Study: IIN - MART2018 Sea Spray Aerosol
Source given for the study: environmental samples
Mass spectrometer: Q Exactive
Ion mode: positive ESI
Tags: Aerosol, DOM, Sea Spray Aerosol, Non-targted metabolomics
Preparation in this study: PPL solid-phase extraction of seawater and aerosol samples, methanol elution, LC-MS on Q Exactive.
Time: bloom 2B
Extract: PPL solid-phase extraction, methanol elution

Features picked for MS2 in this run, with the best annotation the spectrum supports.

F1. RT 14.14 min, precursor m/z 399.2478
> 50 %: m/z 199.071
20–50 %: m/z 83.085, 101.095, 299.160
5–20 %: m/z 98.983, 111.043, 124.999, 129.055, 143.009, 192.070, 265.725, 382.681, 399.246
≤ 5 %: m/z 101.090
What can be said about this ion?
[M+H]+ of C18H39O7P. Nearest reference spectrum Tri(butoxyethyl)phosphate, CCCCOCCOP(=O)(OCCOCCCC)OCCOCCCC; the fit is partial, so an isomer is as likely.
Annotated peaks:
- 399.246 C18H40O7P+ precursor
- 299.160 C12H28O6P+ (loss of C6H12O)
- 199.071 C6H16O5P+
- 143.009 C2H8O5P+
- 124.999 C2H6O4P+
- 101.095 C6H13O+
- 98.983 H4O4P+
- 83.085 C6H11+

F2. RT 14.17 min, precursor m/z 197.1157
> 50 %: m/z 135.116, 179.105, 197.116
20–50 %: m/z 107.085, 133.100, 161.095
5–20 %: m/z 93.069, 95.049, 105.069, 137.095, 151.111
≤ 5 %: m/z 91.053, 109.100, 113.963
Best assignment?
Loliolide, C11H16O3, [M+H]+, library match (level 2). SMILES CC1(C)CC(O)CC2(C)OC(=O)C=C12.
Annotated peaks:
- 197.116 C11H17O3+ precursor
- 179.105 C11H15O2+ (loss of H2O)
- 161.095 C11H13O+ (loss of 2 H2O)
- 151.111 C10H15O+ (loss of CH2O2)
- 137.095 C9H13O+ (loss of C2H4O2)
- 135.116 C10H15+ (loss of CH2O3)
- 133.100 C10H13+ (loss of CH2O2 + H2O)
- 109.100 C8H13+ (loss of C3H4O3)
- 107.085 C8H11+ (loss of C3H6O3)
- 105.069 C8H9+ (loss of C3H8O3)
- 95.049 C6H7O+ (loss of C5H10O2)
- 93.069 C7H9+ (loss of C4H8O3)
- 91.053 C7H7+ (loss of C4H10O3)

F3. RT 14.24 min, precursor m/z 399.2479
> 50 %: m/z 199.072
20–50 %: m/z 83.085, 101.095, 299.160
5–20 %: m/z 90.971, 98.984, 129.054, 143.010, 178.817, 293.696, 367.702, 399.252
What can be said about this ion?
Level 3: C18H39O7P | [M+H]+ | Tri(butoxyethyl)phosphate or isomer | CCCCOCCOP(=O)(OCCOCCCC)OCCOCCCC.
Annotated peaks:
- 399.252 C18H40O7P+ precursor
- 299.160 C12H28O6P+ (loss of C6H12O)
- 199.072 C6H16O5P+
- 143.010 C2H8O5P+
- 101.095 C6H13O+
- 98.984 H4O4P+
- 83.085 C6H11+

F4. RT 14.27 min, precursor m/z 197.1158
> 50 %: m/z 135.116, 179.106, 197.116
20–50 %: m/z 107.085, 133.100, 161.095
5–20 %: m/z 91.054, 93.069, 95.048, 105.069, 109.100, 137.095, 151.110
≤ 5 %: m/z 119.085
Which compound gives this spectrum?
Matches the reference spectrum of Loliolide. Formula C11H16O3, ion [M+H]+, structure CC1(C)CC(O)CC2(C)OC(=O)C=C12. A positional isomer or stereoisomer could give the same spectrum.
Annotated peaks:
- 197.116 C11H17O3+ precursor
- 179.106 C11H15O2+ (loss of H2O)
- 161.095 C11H13O+ (loss of 2 H2O)
- 151.110 C10H15O+ (loss of CH2O2)
- 137.095 C9H13O+ (loss of C2H4O2)
- 135.116 C10H15+ (loss of CH2O3)
- 133.100 C10H13+ (loss of CH2O2 + H2O)
- 119.085 C9H11+ (loss of C2H6O3)
- 109.100 C8H13+ (loss of C3H4O3)
- 107.085 C8H11+ (loss of C3H6O3)
- 105.069 C8H9+ (loss of C3H8O3)
- 95.048 C6H7O+ (loss of C5H10O2)
- 93.069 C7H9+ (loss of C4H8O3)
- 91.054 C7H7+ (loss of C4H10O3)

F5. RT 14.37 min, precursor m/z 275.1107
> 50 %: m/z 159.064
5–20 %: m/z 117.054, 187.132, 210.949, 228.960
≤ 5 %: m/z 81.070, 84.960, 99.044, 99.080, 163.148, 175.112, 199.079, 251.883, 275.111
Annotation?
Best ion formula, uncertain: C12H19O7+.
Candidates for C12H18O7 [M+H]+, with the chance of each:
- 2,3-diacetyloxypropyl 4-oxopentanoate, CC(=O)CCC(=O)OCC(COC(C)=O)OC(C)=O (19%)
- CC(=O)CCC(=O)OC(COC(C)=O)COC(C)=O (in silico) (7%)
- something else (74%)
Annotated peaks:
- 275.111 C12H19O7+ precursor
- 187.132 C10H19O3+ (loss of C2O4)
- 159.064 C7H11O4+ (loss of C5H8O3)
- 117.054 C5H9O3+ (loss of C7H10O4)

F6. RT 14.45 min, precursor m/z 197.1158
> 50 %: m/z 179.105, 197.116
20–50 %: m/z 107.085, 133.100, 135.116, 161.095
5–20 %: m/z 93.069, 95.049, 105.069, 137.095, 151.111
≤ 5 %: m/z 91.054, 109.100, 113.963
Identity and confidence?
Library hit: Loliolide; C11H16O3; [M+H]+; CC1(C)CC(O)CC2(C)OC(=O)C=C12.
Annotated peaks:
- 197.116 C11H17O3+ precursor
- 179.105 C11H15O2+ (loss of H2O)
- 161.095 C11H13O+ (loss of 2 H2O)
- 151.111 C10H15O+ (loss of CH2O2)
- 137.095 C9H13O+ (loss of C2H4O2)
- 135.116 C10H15+ (loss of CH2O3)
- 133.100 C10H13+ (loss of CH2O2 + H2O)
- 109.100 C8H13+ (loss of C3H4O3)
- 107.085 C8H11+ (loss of C3H6O3)
- 105.069 C8H9+ (loss of C3H8O3)
- 95.049 C6H7O+ (loss of C5H10O2)
- 93.069 C7H9+ (loss of C4H8O3)
- 91.054 C7H7+ (loss of C4H10O3)

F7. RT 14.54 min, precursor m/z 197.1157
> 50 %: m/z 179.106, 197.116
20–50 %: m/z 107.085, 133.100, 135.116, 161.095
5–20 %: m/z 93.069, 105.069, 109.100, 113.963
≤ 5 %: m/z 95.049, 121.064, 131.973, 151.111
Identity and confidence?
[M+H]+, C11H16O3, CC1(C)CC(O)CC2(C)OC(=O)C=C12, Loliolide [level 2].
Annotated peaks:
- 197.116 C11H17O3+ precursor
- 179.106 C11H15O2+ (loss of H2O)
- 161.095 C11H13O+ (loss of 2 H2O)
- 151.111 C10H15O+ (loss of CH2O2)
- 135.116 C10H15+ (loss of CH2O3)
- 133.100 C10H13+ (loss of CH2O2 + H2O)
- 121.064 C8H9O+ (loss of C3H8O2)
- 109.100 C8H13+ (loss of C3H4O3)
- 107.085 C8H11+ (loss of C3H6O3)
- 105.069 C8H9+ (loss of C3H8O3)
- 95.049 C6H7O+ (loss of C5H10O2)
- 93.069 C7H9+ (loss of C4H8O3)

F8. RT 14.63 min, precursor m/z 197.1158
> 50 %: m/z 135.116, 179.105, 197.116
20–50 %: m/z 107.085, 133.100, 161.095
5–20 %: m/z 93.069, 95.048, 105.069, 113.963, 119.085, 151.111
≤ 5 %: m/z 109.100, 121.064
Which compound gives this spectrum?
Neutral formula C11H16O3 ([M+H]+); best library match Loliolide, SMILES CC1(C)CC(O)CC2(C)OC(=O)C=C12. Regioisomers cannot be ruled out by MS2.
Annotated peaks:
- 197.116 C11H17O3+ precursor
- 179.105 C11H15O2+ (loss of H2O)
- 161.095 C11H13O+ (loss of 2 H2O)
- 151.111 C10H15O+ (loss of CH2O2)
- 135.116 C10H15+ (loss of CH2O3)
- 133.100 C10H13+ (loss of CH2O2 + H2O)
- 121.064 C8H9O+ (loss of C3H8O2)
- 119.085 C9H11+ (loss of C2H6O3)
- 109.100 C8H13+ (loss of C3H4O3)
- 107.085 C8H11+ (loss of C3H6O3)
- 105.069 C8H9+ (loss of C3H8O3)
- 95.048 C6H7O+ (loss of C5H10O2)
- 93.069 C7H9+ (loss of C4H8O3)

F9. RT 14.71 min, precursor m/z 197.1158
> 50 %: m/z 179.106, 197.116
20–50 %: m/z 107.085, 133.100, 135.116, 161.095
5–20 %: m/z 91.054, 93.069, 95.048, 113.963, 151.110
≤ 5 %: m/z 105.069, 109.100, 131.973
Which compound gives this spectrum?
Loliolide, C11H16O3, [M+H]+, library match (level 2). SMILES CC1(C)CC(O)CC2(C)OC(=O)C=C12.
Annotated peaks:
- 197.116 C11H17O3+ precursor
- 179.106 C11H15O2+ (loss of H2O)
- 161.095 C11H13O+ (loss of 2 H2O)
- 151.110 C10H15O+ (loss of CH2O2)
- 135.116 C10H15+ (loss of CH2O3)
- 133.100 C10H13+ (loss of CH2O2 + H2O)
- 109.100 C8H13+ (loss of C3H4O3)
- 107.085 C8H11+ (loss of C3H6O3)
- 105.069 C8H9+ (loss of C3H8O3)
- 95.048 C6H7O+ (loss of C5H10O2)
- 93.069 C7H9+ (loss of C4H8O3)
- 91.054 C7H7+ (loss of C4H10O3)

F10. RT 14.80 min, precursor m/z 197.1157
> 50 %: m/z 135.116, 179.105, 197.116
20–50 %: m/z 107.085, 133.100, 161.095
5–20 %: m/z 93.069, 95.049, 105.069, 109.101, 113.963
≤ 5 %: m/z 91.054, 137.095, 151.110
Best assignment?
Neutral formula C11H16O3 ([M+H]+); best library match Loliolide, SMILES C1=C2C(C)(C)CC(O)CC2(C)OC1=O.
Annotated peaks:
- 197.116 C11H17O3+ precursor
- 179.105 C11H15O2+ (loss of H2O)
- 161.095 C11H13O+ (loss of 2 H2O)
- 151.110 C10H15O+ (loss of CH2O2)
- 137.095 C9H13O+ (loss of C2H4O2)
- 135.116 C10H15+ (loss of CH2O3)
- 133.100 C10H13+ (loss of CH2O2 + H2O)
- 109.101 C8H13+ (loss of C3H4O3)
- 107.085 C8H11+ (loss of C3H6O3)
- 105.069 C8H9+ (loss of C3H8O3)
- 95.049 C6H7O+ (loss of C5H10O2)
- 93.069 C7H9+ (loss of C4H8O3)
- 91.054 C7H7+ (loss of C4H10O3)

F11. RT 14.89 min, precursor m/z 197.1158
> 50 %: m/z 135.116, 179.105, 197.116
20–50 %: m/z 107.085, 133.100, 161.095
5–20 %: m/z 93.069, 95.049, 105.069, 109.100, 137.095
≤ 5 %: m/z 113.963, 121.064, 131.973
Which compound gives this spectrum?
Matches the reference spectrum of Loliolide. Formula C11H16O3, ion [M+H]+, structure CC1(C)CC(O)CC2(C)OC(=O)C=C12.
Annotated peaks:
- 197.116 C11H17O3+ precursor
- 179.105 C11H15O2+ (loss of H2O)
- 161.095 C11H13O+ (loss of 2 H2O)
- 137.095 C9H13O+ (loss of C2H4O2)
- 135.116 C10H15+ (loss of CH2O3)
- 133.100 C10H13+ (loss of CH2O2 + H2O)
- 121.064 C8H9O+ (loss of C3H8O2)
- 109.100 C8H13+ (loss of C3H4O3)
- 107.085 C8H11+ (loss of C3H6O3)
- 105.069 C8H9+ (loss of C3H8O3)
- 95.049 C6H7O+ (loss of C5H10O2)
- 93.069 C7H9+ (loss of C4H8O3)

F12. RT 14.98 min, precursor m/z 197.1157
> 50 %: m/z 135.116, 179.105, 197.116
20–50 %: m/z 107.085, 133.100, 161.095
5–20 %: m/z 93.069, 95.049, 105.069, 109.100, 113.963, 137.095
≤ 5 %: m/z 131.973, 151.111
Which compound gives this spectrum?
Neutral formula C11H16O3 ([M+H]+); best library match Loliolide, SMILES CC1(C)CC(O)CC2(C)OC(=O)C=C12.
Annotated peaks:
- 197.116 C11H17O3+ precursor
- 179.105 C11H15O2+ (loss of H2O)
- 161.095 C11H13O+ (loss of 2 H2O)
- 151.111 C10H15O+ (loss of CH2O2)
- 137.095 C9H13O+ (loss of C2H4O2)
- 135.116 C10H15+ (loss of CH2O3)
- 133.100 C10H13+ (loss of CH2O2 + H2O)
- 109.100 C8H13+ (loss of C3H4O3)
- 107.085 C8H11+ (loss of C3H6O3)
- 105.069 C8H9+ (loss of C3H8O3)
- 95.049 C6H7O+ (loss of C5H10O2)
- 93.069 C7H9+ (loss of C4H8O3)
